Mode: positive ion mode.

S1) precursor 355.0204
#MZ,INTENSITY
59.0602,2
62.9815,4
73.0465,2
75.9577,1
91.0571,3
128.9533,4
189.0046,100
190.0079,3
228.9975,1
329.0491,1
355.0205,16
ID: No confident match or formula. tR 10.8 min. CE 35.

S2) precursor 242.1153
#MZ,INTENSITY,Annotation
45.0334,4,
60.0806,12,C3H10N+
71.0727,6,
86.0962,79,C5H12N+
98.9751,2,
98.9839,8,H4O4P+
100.9565,2,
104.1067,39,C5H14NO+
118.9671,8,
124.9995,100,C2H6O4P+
136.9539,2,
159.9698,4,
165.0307,2,
177.9804,3,
183.0417,2,
184.0730,11,C5H15NO4P+ (loss of C3H6O)
242.1149,18,C8H21NO5P+ precursor
ID: Composition C8H21NO5P+; not identified further. tR 11.3 min. CE 35.
Chance of each structure: C[N+](C)(C)CCOP(=O)(O)OCCCO as [M+H]+, p=0.17; CC(O)COP(=O)([O-])OCC[N+](C)(C)C as [M+H]+ (in silico), p=0.10; CC(CO)OP(=O)([O-])OCC[N+](C)(C)C as [M+H]+ (in silico), p=0.05; other, p=0.68

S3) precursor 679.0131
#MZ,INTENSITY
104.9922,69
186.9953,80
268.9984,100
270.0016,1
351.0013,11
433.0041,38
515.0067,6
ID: No confident match or formula. tR 10.5 min. CE 35.

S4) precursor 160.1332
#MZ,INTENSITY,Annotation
43.0177,6,C2H3O+
44.0493,5,C2H6N+
47.0629,3,
55.0540,100,C4H7+
58.0649,3,
59.0489,22,C3H7O+
60.0806,65,C3H10N+
67.0029,3,
83.0489,9,C5H7O+ (loss of C3H11NO)
101.0595,55,C5H9O2+ (loss of C3H9N)
160.1329,49,C8H18NO2+ precursor
ID: Composition C8H18NO2+; not identified further. tR 11.6 min. CE 35.

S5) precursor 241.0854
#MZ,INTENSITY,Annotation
44.0494,5,C2H6N+
45.0334,5,C2H5O+
56.0494,3,
58.0650,3,
70.0649,37,C4H8N+
72.0443,7,C3H6NO+
88.0755,14,C4H10NO+
98.9751,28,H3O4S+
108.0112,10,C2H6NO2S+
116.0704,100,C5H10NO2+
116.9857,9,
134.0269,3,
134.9960,3,
140.0017,3,
152.0374,11,C4H10NO3S+ (loss of C3H7NO2)
180.0323,48,C5H10NO4S+ (loss of C2H7NO)
213.0889,2,
241.0851,7,C7H17N2O5S+ precursor
ID: Likely formula C7H16N2O5S ([M+H]+, ion C7H17N2O5S+). tR 10.8 min. CE 35.
Chance of each structure for C7H16N2O5S [M+H]+: O=CN(CCO)CCNCCS(=O)(=O)O (in silico), p=0.22; other, p=0.78

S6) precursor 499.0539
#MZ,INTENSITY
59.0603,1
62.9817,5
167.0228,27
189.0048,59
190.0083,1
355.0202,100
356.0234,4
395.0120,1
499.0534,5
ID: Not annotated. tR 10.7 min. CE 35.

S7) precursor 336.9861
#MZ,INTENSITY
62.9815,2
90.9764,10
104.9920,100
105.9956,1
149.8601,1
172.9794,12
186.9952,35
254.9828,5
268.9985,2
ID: Unknown. tR 10.5 min. CE 35.

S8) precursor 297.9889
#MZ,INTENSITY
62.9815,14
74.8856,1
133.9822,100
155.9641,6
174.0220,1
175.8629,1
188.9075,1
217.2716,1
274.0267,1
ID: No confident match or formula. tR 10.6 min. CE 35.

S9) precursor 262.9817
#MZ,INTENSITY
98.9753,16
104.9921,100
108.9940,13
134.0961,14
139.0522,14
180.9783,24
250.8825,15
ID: No annotation. tR 10.7 min. CE 35.

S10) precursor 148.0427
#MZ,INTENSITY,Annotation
44.9792,2,
45.9737,2,
46.9948,32,CH3S+
60.0496,1,
64.9270,12,
74.0057,100,C2H4NS+ (loss of C3H6O2)
81.0561,1,
84.0442,2,
88.0212,7,C3H6NS+ (loss of C2H4O2)
102.0005,12,C3H4NOS+ (loss of C2H6O)
106.0861,2,
120.0111,13,C3H6NO2S+ (loss of C2H4)
123.9643,2,
124.9674,2,
141.9988,2,
148.0423,12,C5H10NO2S+ precursor
ID: Composition C5H10NO2S+; not identified further. Likely class: Carboxylic acids and derivatives. tR 11.6 min. CE 35.

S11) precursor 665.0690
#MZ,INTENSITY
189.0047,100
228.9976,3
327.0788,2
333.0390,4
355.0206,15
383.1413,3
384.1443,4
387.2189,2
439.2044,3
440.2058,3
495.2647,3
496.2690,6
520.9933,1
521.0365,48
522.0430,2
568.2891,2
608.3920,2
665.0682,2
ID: No annotation. tR 10.8 min. CE 35.

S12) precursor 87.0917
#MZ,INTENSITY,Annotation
41.0385,1,
42.0337,5,C2H4N+ (loss of C2H7N)
43.0177,2,
43.0541,1,
44.0493,72,C2H6N+ (loss of C2H5N)
46.0650,4,C2H8N+ (loss of C2H3N)
70.0649,6,C4H8N+ (loss of NH3)
85.0758,3,
87.0914,100,C4H11N2+ precursor
ID: Composition C4H11N2+; not identified further. Likely class: Diazinanes. May be an in-source fragment. tR 11.4 min. CE 35.

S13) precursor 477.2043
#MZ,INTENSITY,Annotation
88.0754,1,
131.1176,5,C6H15N2O+
239.1059,100,
240.1086,4,
ID: Composition C16H37N4O8S2+; not identified further. tR 10.9 min. CE 35.

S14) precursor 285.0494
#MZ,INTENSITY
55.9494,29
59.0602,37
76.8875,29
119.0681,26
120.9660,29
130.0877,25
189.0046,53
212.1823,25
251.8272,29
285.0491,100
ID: No confident match or formula. tR 10.8 min. CE 35.

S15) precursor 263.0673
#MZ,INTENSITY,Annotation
50.9712,20,
59.9486,20,
95.0846,22,C7H11+
104.9920,74,
116.0703,100,C5H10NO2+
148.0035,22,C2H7NNaO3S+
239.9850,20,
245.0563,39,C7H14N2NaO4S+ (loss of H2O)
ID: Likely formula C7H16N2O5S ([M+Na]+, ion C7H16N2NaO5S+). This ion alone may not settle the call. tR 10.8 min. CE 35.

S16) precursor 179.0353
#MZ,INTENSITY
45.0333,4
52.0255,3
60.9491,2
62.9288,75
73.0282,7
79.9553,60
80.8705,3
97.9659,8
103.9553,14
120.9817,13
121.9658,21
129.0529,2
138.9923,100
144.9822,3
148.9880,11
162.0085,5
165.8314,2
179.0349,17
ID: Not annotated. tR 11.5 min. CE 35.

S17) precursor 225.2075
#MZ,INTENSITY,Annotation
44.0493,11,C2H6N+
55.0541,2,
58.0649,2,
70.0649,32,C4H8N+
72.0804,2,
82.0649,5,C5H8N+
87.0913,1,
94.0648,2,
96.0805,100,C6H10N+
98.0962,3,
101.0081,2,
101.9496,3,
113.1069,5,C6H13N2+
119.0186,2,
139.1226,6,C8H15N2+ (loss of C4H10N2)
142.9484,2,
208.1805,7,C12H22N3+ (loss of NH3)
225.2070,3,C12H25N4+ precursor
ID: Likely formula C12H24N4 ([M+H]+, ion C12H25N4+). tR 11.4 min. CE 35.
Chance of each structure for C12H24N4 [M+H]+: CC1CC2NC(C)NC3NC(C)CC(N1)C23, p=0.19; 5,12-dimethyl-1,4,8,11-tetrazacyclotetradeca-4,11-diene, CC1=NCCNCCC(C)=NCCNCC1, p=0.08; CC1CC2NC(C)CC3NC(C)CC(N1)N32, p=0.07; other, p=0.66

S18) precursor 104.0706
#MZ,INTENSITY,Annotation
44.0493,100,C2H6N+ (loss of C2H4O2)
45.0219,4,
45.0333,14,C2H5O+ (loss of C2H5NO)
50.9295,3,
58.0651,8,C3H8N+ (loss of CH2O2)
60.0806,10,C3H10N+ (loss of CO2)
62.9815,4,
68.9873,4,
104.0703,5,C4H10NO2+ precursor
ID: Likely formula C4H9NO2 ([M+H]+, ion C4H10NO2+). tR 11.1 min. CE 35.
Chance of each structure for C4H9NO2 [M+H]+: Methyl L-alaninate, COC(=O)C(C)N, p=0.07; N-(2-Hydroxyethyl)acetamide, CC(=O)NCCO, p=0.04; other, p=0.89

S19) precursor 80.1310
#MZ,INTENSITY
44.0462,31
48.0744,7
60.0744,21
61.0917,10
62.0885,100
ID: No annotation. tR 10.7 min. CE 35.

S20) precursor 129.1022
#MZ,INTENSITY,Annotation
42.0337,5,C2H4N+ (loss of C4H9NO)
44.0494,9,C2H6N+ (loss of C4H7NO)
45.0334,22,
56.0493,67,C3H6N+ (loss of C3H7NO)
68.0494,7,C4H6N+ (loss of C2H7NO)
70.0651,6,C4H8N+ (loss of C2H5NO)
74.0599,19,C3H8NO+ (loss of C3H5N)
79.0739,6,
83.0602,19,C4H7N2+ (loss of C2H6O)
84.0680,100,
99.0913,12,
100.0755,38,C5H10NO+ (loss of CH3N)
107.9610,5,
111.0918,10,
129.1019,70,C6H13N2O+ precursor
ID: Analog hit: 1,4-Diazabicyclo[2.2.2]octane | C1CN2CCN1CC2 | [M+H]+ | delta +15.9949 | +O. (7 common, 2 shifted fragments) Formula C6H12N2O, [M+H]+. The scaffold is a hypothesis. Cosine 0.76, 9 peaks. tR 11.0 min. CE 35.

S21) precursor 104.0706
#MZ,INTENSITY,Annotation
41.0384,19,C3H5+ (loss of CH5NO2)
43.0177,37,C2H3O+ (loss of C2H7NO)
44.0493,28,
45.0333,68,C2H5O+ (loss of C2H5NO)
46.9889,4,
58.0650,6,C3H8N+ (loss of CH2O2)
60.0806,7,
69.0332,33,C4H5O+ (loss of H2O + NH3)
86.0598,24,C4H8NO+ (loss of H2O)
87.0438,100,C4H7O2+ (loss of NH3)
104.0703,8,C4H10NO2+ precursor
ID: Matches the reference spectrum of gamma-Aminobutyric acid. Formula C4H9NO2, ion [M+H]+, structure NCCCC(=O)O. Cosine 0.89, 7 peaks. tR 11.6 min. CE 35.

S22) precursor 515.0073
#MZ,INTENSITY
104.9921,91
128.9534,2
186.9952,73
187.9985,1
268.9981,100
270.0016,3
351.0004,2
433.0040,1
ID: No annotation. tR 10.7 min. CE 35.

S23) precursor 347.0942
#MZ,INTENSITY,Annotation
55.0770,3,
59.0602,5,C2H7N2+
70.0649,15,C4H8N+
84.0806,37,C5H10N+
97.0757,13,C5H9N2+
108.9953,4,C2H5O3S+
112.0992,91,
113.1069,9,C6H13N2+
120.0113,7,C3H6NO2S+
125.1620,4,
136.0618,4,
152.0373,9,C4H10NO3S+
164.0372,13,C5H10NO3S+
192.0561,19,
196.0634,25,C6H14NO4S+
221.0952,28,C8H17N2O3S+
239.1059,26,C8H19N2O4S+
347.0936,100,C10H23N2O7S2+ precursor
ID: Likely formula C10H22N2O7S2 ([M+H]+, ion C10H23N2O7S2+). Likely class: Diazinanes. tR 11.6 min. CE 35.
Chance of each structure for C10H22N2O7S2 [M+H]+: O=S(=O)(O)CCOCCN1CCN(CCS(=O)(=O)O)CC1 (in silico), p=0.21; O=S(=O)(O)CCOS(=O)(=O)CCN1CCN(CCO)CC1, p=0.05; other, p=0.74

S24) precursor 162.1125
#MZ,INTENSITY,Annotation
41.0385,2,
43.0177,68,C2H3O+
44.0494,5,C2H6N+
45.0571,2,
57.0333,14,C3H5O+
58.0650,8,C3H8N+
59.0728,7,
60.0806,100,C3H10N+
62.9289,14,
79.9553,7,
85.0282,54,C4H5O2+ (loss of C3H11NO)
87.9707,1,
97.9660,2,
102.0911,33,C5H12NO+ (loss of C2H4O2)
103.0387,69,C4H7O3+ (loss of C3H9N)
121.9659,3,
138.9925,10,
162.1123,80,C7H16NO3+ precursor
ID: Composition C7H16NO3+; not identified further. Likely class: Organonitrogen compounds. tR 11.2 min. CE 35.

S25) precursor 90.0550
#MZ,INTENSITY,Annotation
42.0337,8,
43.0177,29,C2H3O+ (loss of CH5NO)
44.0493,17,C2H6N+ (loss of CH2O2)
45.0334,8,C2H5O+ (loss of CH3NO)
60.9210,4,
61.0282,13,C2H5O2+ (loss of CH3N)
72.0441,27,C3H6NO+ (loss of H2O)
72.0806,7,
74.0000,4,
90.0547,100,C3H8NO2+ precursor
ID: Tentative: beta-Alanine (C3H7NO2, [M+H]+), NCCC(=O)O, or a close isomer. (Organic acids and derivatives > Carboxylic acids and derivatives). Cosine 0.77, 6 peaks. tR 11.6 min. CE 35.

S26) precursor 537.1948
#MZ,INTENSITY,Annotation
86.0964,8,C5H12N+
104.1069,54,C5H14NO+
105.1102,1,
221.0187,68,
222.0220,2,
280.0921,100,C8H20NNaO6P+
281.0953,4,
537.1948,5,C16H40N2NaO12P2+ precursor
ID: Composition C16H40N2NaO12P2+; not identified further. tR 11.8 min. CE 35.

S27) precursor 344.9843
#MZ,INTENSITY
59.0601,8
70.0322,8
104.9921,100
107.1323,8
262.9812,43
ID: Unknown. tR 11.3 min. CE 35.

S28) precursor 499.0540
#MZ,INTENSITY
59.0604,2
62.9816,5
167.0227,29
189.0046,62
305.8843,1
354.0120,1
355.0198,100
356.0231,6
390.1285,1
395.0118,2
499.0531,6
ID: Unknown. tR 10.8 min. CE 35.

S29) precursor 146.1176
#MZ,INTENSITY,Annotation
41.0385,1,
42.0337,1,
43.0177,46,C2H3O+
44.0493,3,
45.0334,36,C2H5O+
58.0650,2,
60.0806,60,C3H10N+ (loss of C4H6O2)
62.9289,21,
64.0156,1,
64.9270,8,
72.0807,2,
87.0438,100,C4H7O2+ (loss of C3H9N)
103.9555,2,
104.9920,5,
121.9660,4,
122.9691,2,
123.9639,2,
146.1173,39,C7H16NO2+ precursor
ID: Likely formula C7H16NO2 ([M]+, ion C7H16NO2+). tR 11.6 min. CE 35.
Chance of each structure for C7H16NO2 [M]+: Acetylcholine, CC(=O)OCC[N+](C)(C)C, p=0.30; 1-acetyloxyethyl(trimethyl)azanium, CC(=O)OC(C)[N+](C)(C)C, p=0.12; Deoxycarnitine, C[N+](C)(C)CCCC(=O)O, p=0.10; 2-formyloxypropyl(trimethyl)azanium, CC(C[N+](C)(C)C)OC=O, p=0.06; other, p=0.42

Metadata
Source: Homo sapiens
Acquired on: Thermo Orbitrap Fusion Lumos Tribrid
Health: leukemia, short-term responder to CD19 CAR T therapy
Material: CAR-T cells
Treatment: rapamycin (mTOR inhibitor)
Method: HILIC positive mode
Project: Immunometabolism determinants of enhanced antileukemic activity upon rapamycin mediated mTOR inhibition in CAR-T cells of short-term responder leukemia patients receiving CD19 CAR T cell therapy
